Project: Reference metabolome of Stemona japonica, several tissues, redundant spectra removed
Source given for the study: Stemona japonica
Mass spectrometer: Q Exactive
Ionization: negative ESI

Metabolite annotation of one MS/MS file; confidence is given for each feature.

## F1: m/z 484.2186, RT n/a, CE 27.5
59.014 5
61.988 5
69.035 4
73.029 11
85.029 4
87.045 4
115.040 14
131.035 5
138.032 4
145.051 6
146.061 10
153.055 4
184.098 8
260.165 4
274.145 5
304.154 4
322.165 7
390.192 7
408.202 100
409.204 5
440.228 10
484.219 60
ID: Tentative composition C23H34NO10-.
Fragment ions: m/z 484.219 precursor; m/z 440.228 C22H34NO8-; m/z 408.202 C21H30NO7-; m/z 390.192 C21H28NO6-; m/z 322.165 C17H24NO5-; m/z 274.145 C16H20NO3-; m/z 260.165 C16H22NO2-; m/z 184.098 C9H14NO3-; m/z 153.055 C8H9O3-; m/z 146.061 C9H8NO-; m/z 145.051 C6H9O4-; m/z 131.035 C5H7O4-; m/z 115.040 C5H7O3-; m/z 87.045 C4H7O2-; m/z 85.029 C4H5O2-; m/z 73.029 C3H5O2-; m/z 59.014 C2H3O2-

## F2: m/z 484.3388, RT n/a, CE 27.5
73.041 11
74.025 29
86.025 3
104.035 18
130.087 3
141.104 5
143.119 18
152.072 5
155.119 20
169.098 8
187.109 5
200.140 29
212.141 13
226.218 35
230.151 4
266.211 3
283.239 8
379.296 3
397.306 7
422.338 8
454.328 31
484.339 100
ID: Likely formula C25H47N3O6 ([M-H]-, ion C25H46N3O6-). Likely class: Polypeptides.
Fragment ions: m/z 484.339 precursor; m/z 454.328 C24H44N3O5-; m/z 422.338 C24H44N3O3-; m/z 397.306 C22H41N2O4-; m/z 379.296 C22H39N2O3-; m/z 283.239 C16H31N2O2-; m/z 230.151 C10H20N3O3-; m/z 226.218 C14H28NO-; m/z 212.141 C10H18N3O2-; m/z 200.140 C9H18N3O2-; m/z 187.109 C8H15N2O3-; m/z 169.098 C8H13N2O2-; m/z 155.119 C8H15N2O-; m/z 152.072 C8H10NO2-; m/z 143.119 C7H15N2O-; m/z 141.104 C7H13N2O-; m/z 130.087 C6H12NO2-; m/z 104.035 C3H6NO3-; m/z 86.025 C3H4NO2-; m/z 74.025 C2H4NO2-; m/z 73.041 C2H5N2O-

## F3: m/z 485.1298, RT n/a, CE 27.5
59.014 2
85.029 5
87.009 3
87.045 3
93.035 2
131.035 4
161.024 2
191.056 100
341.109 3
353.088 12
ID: Likely formula C21H26O13 ([M-H]-, ion C21H25O13-). Likely class: Organooxygen compounds.
Fragment ions: m/z 353.088 C16H17O9-; m/z 191.056 C7H11O6-; m/z 131.035 C5H7O4-; m/z 85.029 C4H5O2-

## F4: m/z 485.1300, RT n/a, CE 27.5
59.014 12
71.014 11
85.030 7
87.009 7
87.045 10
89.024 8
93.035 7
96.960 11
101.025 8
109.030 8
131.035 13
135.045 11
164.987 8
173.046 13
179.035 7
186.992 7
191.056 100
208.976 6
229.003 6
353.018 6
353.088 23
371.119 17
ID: Likely formula C21H26O13 ([M-H]-, ion C21H25O13-). Likely class: Organooxygen compounds.
Fragment ions: m/z 353.088 C16H17O9-; m/z 191.056 C7H11O6-; m/z 179.035 C9H7O4-; m/z 173.046 C7H9O5-; m/z 135.045 C8H7O2-; m/z 131.035 C5H7O4-; m/z 109.030 C6H5O2-; m/z 101.025 C4H5O3-; m/z 93.035 C6H5O-; m/z 89.024 C3H5O3-; m/z 87.045 C4H7O2-; m/z 87.009 C3H3O3-; m/z 85.030 C4H5O2-; m/z 71.014 C3H3O2-; m/z 59.014 C2H3O2-

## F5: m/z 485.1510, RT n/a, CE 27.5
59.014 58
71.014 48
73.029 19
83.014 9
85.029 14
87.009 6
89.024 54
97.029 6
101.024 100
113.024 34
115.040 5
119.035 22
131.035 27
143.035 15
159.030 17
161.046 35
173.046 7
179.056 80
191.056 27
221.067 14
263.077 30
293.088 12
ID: Composition C18H29O15-; not identified further.
Fragment ions: m/z 293.088 C11H17O9-; m/z 263.077 C10H15O8-; m/z 221.067 C8H13O7-; m/z 191.056 C7H11O6-; m/z 179.056 C6H11O6-; m/z 173.046 C7H9O5-; m/z 161.046 C6H9O5-; m/z 159.030 C6H7O5-; m/z 143.035 C6H7O4-; m/z 131.035 C5H7O4-; m/z 119.035 C4H7O4-; m/z 115.040 C5H7O3-; m/z 113.024 C5H5O3-; m/z 101.024 C4H5O3-; m/z 97.029 C5H5O2-; m/z 89.024 C3H5O3-; m/z 87.009 C3H3O3-; m/z 85.029 C4H5O2-; m/z 83.014 C4H3O2-; m/z 73.029 C3H5O2-; m/z 71.014 C3H3O2-; m/z 59.014 C2H3O2-

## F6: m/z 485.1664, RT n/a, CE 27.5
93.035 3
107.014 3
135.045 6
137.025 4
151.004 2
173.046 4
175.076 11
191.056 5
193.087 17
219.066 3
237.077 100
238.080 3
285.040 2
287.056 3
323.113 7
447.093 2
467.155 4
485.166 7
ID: Likely formula C22H30O12 ([M-H]-, ion C22H29O12-).
Fragment ions: m/z 485.166 precursor; m/z 323.113 C16H19O7-; m/z 237.077 C12H13O5-; m/z 193.087 C11H13O3-; m/z 191.056 C7H11O6-; m/z 175.076 C11H11O2-; m/z 173.046 C7H9O5-; m/z 135.045 C8H7O2-

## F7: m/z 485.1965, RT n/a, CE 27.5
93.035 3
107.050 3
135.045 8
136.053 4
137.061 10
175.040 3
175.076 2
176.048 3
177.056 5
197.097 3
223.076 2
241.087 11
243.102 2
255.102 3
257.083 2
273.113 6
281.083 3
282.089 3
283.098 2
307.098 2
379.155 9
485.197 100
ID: Likely formula C30H30O6 ([M-H]-, ion C30H29O6-).
Fragment ions: m/z 485.197 precursor; m/z 379.155 C23H23O5-; m/z 307.098 C19H15O4-; m/z 283.098 C17H15O4-; m/z 282.089 C17H14O4-•; m/z 281.083 C17H13O4-; m/z 273.113 C16H17O4-; m/z 257.083 C15H13O4-; m/z 255.102 C16H15O3-; m/z 241.087 C15H13O3-; m/z 223.076 C15H11O2-; m/z 197.097 C14H13O-; m/z 177.056 C10H9O3-; m/z 176.048 C10H8O3-•; m/z 175.076 C11H11O2-; m/z 175.040 C10H7O3-; m/z 137.061 C8H9O2-; m/z 136.053 C8H8O2-•; m/z 135.045 C8H7O2-; m/z 107.050 C7H7O-; m/z 93.035 C6H5O-

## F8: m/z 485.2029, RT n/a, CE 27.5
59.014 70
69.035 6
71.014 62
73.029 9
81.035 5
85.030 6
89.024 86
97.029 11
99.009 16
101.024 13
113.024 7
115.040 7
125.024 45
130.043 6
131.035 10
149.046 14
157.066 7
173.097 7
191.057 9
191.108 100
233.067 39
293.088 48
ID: Composition C23H33O11-; not identified further.
Fragment ions: m/z 293.088 C11H17O9-; m/z 233.067 C9H13O7-; m/z 191.108 C12H15O2-; m/z 191.057 C7H11O6-; m/z 173.097 C12H13O-; m/z 157.066 C11H9O-; m/z 149.046 C5H9O5-; m/z 131.035 C5H7O4-; m/z 125.024 C6H5O3-; m/z 115.040 C5H7O3-; m/z 113.024 C5H5O3-; m/z 101.024 C4H5O3-; m/z 99.009 C4H3O3-; m/z 97.029 C5H5O2-; m/z 89.024 C3H5O3-; m/z 85.030 C4H5O2-; m/z 81.035 C5H5O-; m/z 73.029 C3H5O2-; m/z 71.014 C3H3O2-; m/z 69.035 C4H5O-; m/z 59.014 C2H3O2-

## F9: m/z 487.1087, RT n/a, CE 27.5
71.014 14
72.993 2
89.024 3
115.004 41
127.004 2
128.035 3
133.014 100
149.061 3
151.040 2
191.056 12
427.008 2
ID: Tentative composition C20H23O14-.
Fragment ions: m/z 191.056 C7H11O6-; m/z 133.014 C4H5O5-; m/z 115.004 C4H3O4-; m/z 71.014 C3H3O2-

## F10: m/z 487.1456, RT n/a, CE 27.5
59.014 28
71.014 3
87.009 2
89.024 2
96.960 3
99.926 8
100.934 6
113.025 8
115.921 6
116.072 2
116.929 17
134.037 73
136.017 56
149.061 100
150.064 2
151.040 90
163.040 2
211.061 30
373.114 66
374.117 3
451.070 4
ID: Likely formula C21H28O13 ([M-H]-, ion C21H27O13-).
Fragment ions: m/z 373.114 C16H21O10-; m/z 211.061 C10H11O5-; m/z 151.040 C8H7O3-; m/z 149.061 C9H9O2-; m/z 136.017 C7H4O3-•; m/z 134.037 C8H6O2-•; m/z 113.025 C5H5O3-; m/z 59.014 C2H3O2-

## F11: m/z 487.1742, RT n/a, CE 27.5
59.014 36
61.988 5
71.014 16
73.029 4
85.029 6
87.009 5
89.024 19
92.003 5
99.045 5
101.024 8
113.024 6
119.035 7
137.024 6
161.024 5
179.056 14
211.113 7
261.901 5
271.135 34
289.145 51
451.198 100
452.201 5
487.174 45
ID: Tentative composition C23H32ClO9-.
Fragment ions: m/z 487.174 precursor; m/z 451.198 C23H31O9-; m/z 289.145 C17H21O4-; m/z 271.135 C17H19O3-; m/z 211.113 C15H15O-; m/z 179.056 C6H11O6-; m/z 161.024 C9H5O3-; m/z 137.024 C7H5O3-; m/z 119.035 C4H7O4-; m/z 113.024 C5H5O3-; m/z 101.024 C4H5O3-; m/z 99.045 C5H7O2-; m/z 89.024 C3H5O3-; m/z 87.009 C3H3O3-; m/z 85.029 C4H5O2-; m/z 73.029 C3H5O2-; m/z 71.014 C3H3O2-; m/z 59.014 C2H3O2-

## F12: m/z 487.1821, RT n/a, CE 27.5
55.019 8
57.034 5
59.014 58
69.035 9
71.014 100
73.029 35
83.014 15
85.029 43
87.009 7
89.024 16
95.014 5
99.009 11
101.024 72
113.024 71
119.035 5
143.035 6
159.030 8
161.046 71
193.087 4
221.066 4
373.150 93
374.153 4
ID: Composition C22H31O12-; not identified further.
Fragment ions: m/z 373.150 C17H25O9-; m/z 221.066 C8H13O7-; m/z 193.087 C11H13O3-; m/z 161.046 C6H9O5-; m/z 159.030 C6H7O5-; m/z 143.035 C6H7O4-; m/z 119.035 C4H7O4-; m/z 113.024 C5H5O3-; m/z 101.024 C4H5O3-; m/z 99.009 C4H3O3-; m/z 95.014 C5H3O2-; m/z 89.024 C3H5O3-; m/z 87.009 C3H3O3-; m/z 85.029 C4H5O2-; m/z 83.014 C4H3O2-; m/z 73.029 C3H5O2-; m/z 71.014 C3H3O2-; m/z 69.035 C4H5O-; m/z 59.014 C2H3O2-; m/z 57.034 C3H5O-; m/z 55.019 C3H3O-

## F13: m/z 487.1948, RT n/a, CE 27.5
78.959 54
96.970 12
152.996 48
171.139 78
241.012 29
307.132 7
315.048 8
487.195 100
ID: Level 3: LPI 10:0 | C19H37O12P | [M-H]-.
Fragment ions: m/z 487.195 precursor; m/z 315.048 C9H16O10P-; m/z 307.132 C13H24O6P-; m/z 241.012 C6H10O8P-; m/z 171.139 C10H19O2-; m/z 152.996 C3H6O5P-; m/z 96.970 H2O4P-; m/z 78.959 O3P-

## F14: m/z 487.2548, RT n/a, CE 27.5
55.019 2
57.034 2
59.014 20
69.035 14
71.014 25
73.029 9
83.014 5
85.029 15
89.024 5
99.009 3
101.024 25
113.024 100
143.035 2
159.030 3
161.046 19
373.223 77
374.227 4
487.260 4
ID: Composition C24H39O10-; not identified further. Likely class: Prenol lipids.
Fragment ions: m/z 487.260 precursor; m/z 373.223 C19H33O7-; m/z 161.046 C6H9O5-; m/z 113.024 C5H5O3-; m/z 101.024 C4H5O3-; m/z 89.024 C3H5O3-; m/z 85.029 C4H5O2-; m/z 83.014 C4H3O2-; m/z 73.029 C3H5O2-; m/z 71.014 C3H3O2-; m/z 69.035 C4H5O-; m/z 59.014 C2H3O2-

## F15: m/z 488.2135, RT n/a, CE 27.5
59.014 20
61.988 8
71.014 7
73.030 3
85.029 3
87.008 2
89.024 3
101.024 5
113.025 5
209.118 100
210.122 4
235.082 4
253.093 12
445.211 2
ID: C22H34NO11- fits the precursor and fragments; [M-H]- of C22H35NO11. Structure not assigned.
Fragment ions: m/z 253.093 C9H17O8-; m/z 209.118 C12H17O3-; m/z 113.025 C5H5O3-; m/z 101.024 C4H5O3-; m/z 71.014 C3H3O2-; m/z 59.014 C2H3O2-

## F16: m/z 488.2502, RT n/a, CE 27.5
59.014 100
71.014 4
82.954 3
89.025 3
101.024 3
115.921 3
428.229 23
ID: Tentative composition C23H38NO10-.
Fragment ions: m/z 428.229 C21H34NO8-; m/z 71.014 C3H3O2-; m/z 59.014 C2H3O2-

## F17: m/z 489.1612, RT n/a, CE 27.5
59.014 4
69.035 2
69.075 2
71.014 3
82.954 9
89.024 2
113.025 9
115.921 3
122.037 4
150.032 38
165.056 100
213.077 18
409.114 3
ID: Composition C21H29O13-; not identified further. Likely class: Organooxygen compounds.
Fragment ions: m/z 213.077 C10H13O5-; m/z 165.056 C9H9O3-; m/z 150.032 C8H6O3-•; m/z 113.025 C5H5O3-

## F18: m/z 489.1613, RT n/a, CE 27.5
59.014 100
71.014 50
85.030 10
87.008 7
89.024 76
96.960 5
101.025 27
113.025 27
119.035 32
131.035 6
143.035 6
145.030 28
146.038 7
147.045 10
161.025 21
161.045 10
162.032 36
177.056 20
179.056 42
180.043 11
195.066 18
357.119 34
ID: Composition C21H29O13-; not identified further.
Fragment ions: m/z 357.119 C16H21O9-; m/z 195.066 C10H11O4-; m/z 180.043 C9H8O4-•; m/z 179.056 C6H11O6-; m/z 177.056 C10H9O3-; m/z 162.032 C9H6O3-•; m/z 161.045 C6H9O5-; m/z 161.025 C9H5O3-; m/z 147.045 C9H7O2-; m/z 145.030 C9H5O2-; m/z 143.035 C6H7O4-; m/z 131.035 C5H7O4-; m/z 119.035 C4H7O4-; m/z 113.025 C5H5O3-; m/z 101.025 C4H5O3-; m/z 89.024 C3H5O3-; m/z 87.008 C3H3O3-; m/z 85.030 C4H5O2-; m/z 71.014 C3H3O2-; m/z 59.014 C2H3O2-

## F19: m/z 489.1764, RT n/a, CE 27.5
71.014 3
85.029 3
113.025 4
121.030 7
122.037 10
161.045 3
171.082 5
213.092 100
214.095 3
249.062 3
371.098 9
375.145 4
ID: Likely formula C25H30O10 ([M-H]-, ion C25H29O10-).
Fragment ions: m/z 371.098 C16H19O10-; m/z 213.092 C14H13O2-; m/z 171.082 C12H11O-; m/z 121.030 C7H5O2-; m/z 113.025 C5H5O3-

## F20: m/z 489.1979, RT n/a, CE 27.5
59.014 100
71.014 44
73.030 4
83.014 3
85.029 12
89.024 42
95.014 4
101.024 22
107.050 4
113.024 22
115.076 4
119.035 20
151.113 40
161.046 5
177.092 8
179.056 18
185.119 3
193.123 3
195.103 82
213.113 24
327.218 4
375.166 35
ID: Composition C22H33O12-; not identified further.
Fragment ions: m/z 375.166 C17H27O9-; m/z 213.113 C11H17O4-; m/z 195.103 C11H15O3-; m/z 179.056 C6H11O6-; m/z 177.092 C11H13O2-; m/z 161.046 C6H9O5-; m/z 151.113 C10H15O-; m/z 119.035 C4H7O4-; m/z 113.024 C5H5O3-; m/z 107.050 C7H7O-; m/z 101.024 C4H5O3-; m/z 89.024 C3H5O3-; m/z 85.029 C4H5O2-; m/z 73.030 C3H5O2-; m/z 71.014 C3H3O2-; m/z 59.014 C2H3O2-
